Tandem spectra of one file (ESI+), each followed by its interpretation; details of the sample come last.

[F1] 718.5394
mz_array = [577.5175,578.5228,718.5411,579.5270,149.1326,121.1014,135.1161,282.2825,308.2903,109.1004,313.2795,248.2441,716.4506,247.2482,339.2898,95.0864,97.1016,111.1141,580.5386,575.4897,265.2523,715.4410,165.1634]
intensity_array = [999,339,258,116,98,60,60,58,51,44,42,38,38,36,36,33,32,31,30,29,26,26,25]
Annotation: [M+H]+ of PE 34:1, C39H76NO8P (rule-based lipid annotation). RT = 12.1 min

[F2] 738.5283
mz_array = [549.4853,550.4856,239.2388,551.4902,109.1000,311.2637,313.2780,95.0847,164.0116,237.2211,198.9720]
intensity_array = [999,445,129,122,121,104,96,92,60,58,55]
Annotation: [M+NH4]+ of PG 32:1, C38H73O10P (rule-based lipid annotation). RT = 12.9 min

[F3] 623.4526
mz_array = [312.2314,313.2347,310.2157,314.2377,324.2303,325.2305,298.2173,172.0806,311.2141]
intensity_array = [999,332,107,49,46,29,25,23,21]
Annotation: Ion formula C42H59N2O2+; adduct and structure open. RT = 8.0 min

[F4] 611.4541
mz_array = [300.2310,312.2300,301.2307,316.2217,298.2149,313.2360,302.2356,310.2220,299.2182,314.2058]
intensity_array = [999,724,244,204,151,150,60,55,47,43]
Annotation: No confident match or formula. RT = 8.2 min

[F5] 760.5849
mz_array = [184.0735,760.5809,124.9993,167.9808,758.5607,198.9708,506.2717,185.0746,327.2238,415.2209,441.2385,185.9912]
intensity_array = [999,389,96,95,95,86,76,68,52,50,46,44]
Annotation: Fragments are those of a phosphatidylcholine. Mass fits PC 34:1, C42H82NO8P, as [M+H]+. RT = 12.1 min

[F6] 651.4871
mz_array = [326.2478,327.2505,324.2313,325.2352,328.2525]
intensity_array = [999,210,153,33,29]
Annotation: Ion formula C44H63N2O2+; adduct and structure open. RT = 8.4 min

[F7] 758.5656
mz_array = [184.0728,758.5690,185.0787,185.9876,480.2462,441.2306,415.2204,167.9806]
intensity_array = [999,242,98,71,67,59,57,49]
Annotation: phosphatidylcholine; PC 34:2; C42H80NO8P; [M+H]+. RT = 11.7 min

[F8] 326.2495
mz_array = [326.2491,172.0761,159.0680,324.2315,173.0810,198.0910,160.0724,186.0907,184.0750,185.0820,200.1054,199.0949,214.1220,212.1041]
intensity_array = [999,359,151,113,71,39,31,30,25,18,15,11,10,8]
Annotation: C22H32NO+; most likely C22H31NO as [M+H]+. No structure assigned. Class: Quinolines and derivatives. RT = 8.4 min.
Structure candidates for C22H31NO [M+H]+, most likely first: 2-[(E)-tridec-4-enyl]-1H-quinolin-4-one, CCCCCCCCC=CCCCc1cc(=O)c2ccccc2[nH]1, p=0.30 | none of these, p=0.70

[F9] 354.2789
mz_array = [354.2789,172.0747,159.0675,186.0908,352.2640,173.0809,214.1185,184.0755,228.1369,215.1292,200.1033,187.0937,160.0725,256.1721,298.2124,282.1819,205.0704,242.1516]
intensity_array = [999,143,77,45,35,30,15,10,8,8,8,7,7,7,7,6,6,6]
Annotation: C24H36NO+; most likely C24H35NO as [M+H]+. No structure assigned. Class: Quinolines and derivatives. RT = 9.3 min.
Structure candidates for C24H35NO [M+H]+, most likely first: CCCCCCCCC=CCCCCCc1cc(=O)c2ccccc2[nH]1 (in silico), p=0.12 | none of these, p=0.88

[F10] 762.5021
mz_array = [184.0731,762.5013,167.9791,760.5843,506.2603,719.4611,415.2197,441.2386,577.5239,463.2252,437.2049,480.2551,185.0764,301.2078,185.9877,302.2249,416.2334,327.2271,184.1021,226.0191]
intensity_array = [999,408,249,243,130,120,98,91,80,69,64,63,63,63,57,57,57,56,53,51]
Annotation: Precursor ion composition C43H73NO8P+; no structure assigned. RT = 12.0 min

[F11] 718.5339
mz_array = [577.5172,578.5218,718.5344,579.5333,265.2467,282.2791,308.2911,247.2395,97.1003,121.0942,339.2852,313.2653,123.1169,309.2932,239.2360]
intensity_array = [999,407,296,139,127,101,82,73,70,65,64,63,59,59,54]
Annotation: [M+H]+ of PE 34:1, C39H76NO8P (rule-based lipid annotation). Sum composition; the individual chains are not resolved. RT = 11.5 min

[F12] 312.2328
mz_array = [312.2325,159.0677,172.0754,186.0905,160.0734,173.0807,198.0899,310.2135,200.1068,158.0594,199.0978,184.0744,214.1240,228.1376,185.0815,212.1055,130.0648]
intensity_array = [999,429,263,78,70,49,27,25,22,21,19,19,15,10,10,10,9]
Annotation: C21H30NO+; most likely C21H29NO as [M+H]+. No structure assigned. RT = 8.0 min.
Structure candidates for C21H29NO [M+H]+, most likely first: 2-(3'-(2'-hexylcyclopropyl)propyl)-4-hydroxyquinoline, CCCCCCC1CC1CCCc1cc(=O)c2ccccc2[nH]1, p=0.08 | CCCCCCCCCC=CCc1cc(=O)c2ccccc2[nH]1 (in silico), p=0.07 | none of these, p=0.85

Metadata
Organism listed for the study: Mus musculus
Instrument: maXis 4G
Material: microbial isolate extract
Data set: Subset of metabolome from diseased human lung for protocol example
Accession: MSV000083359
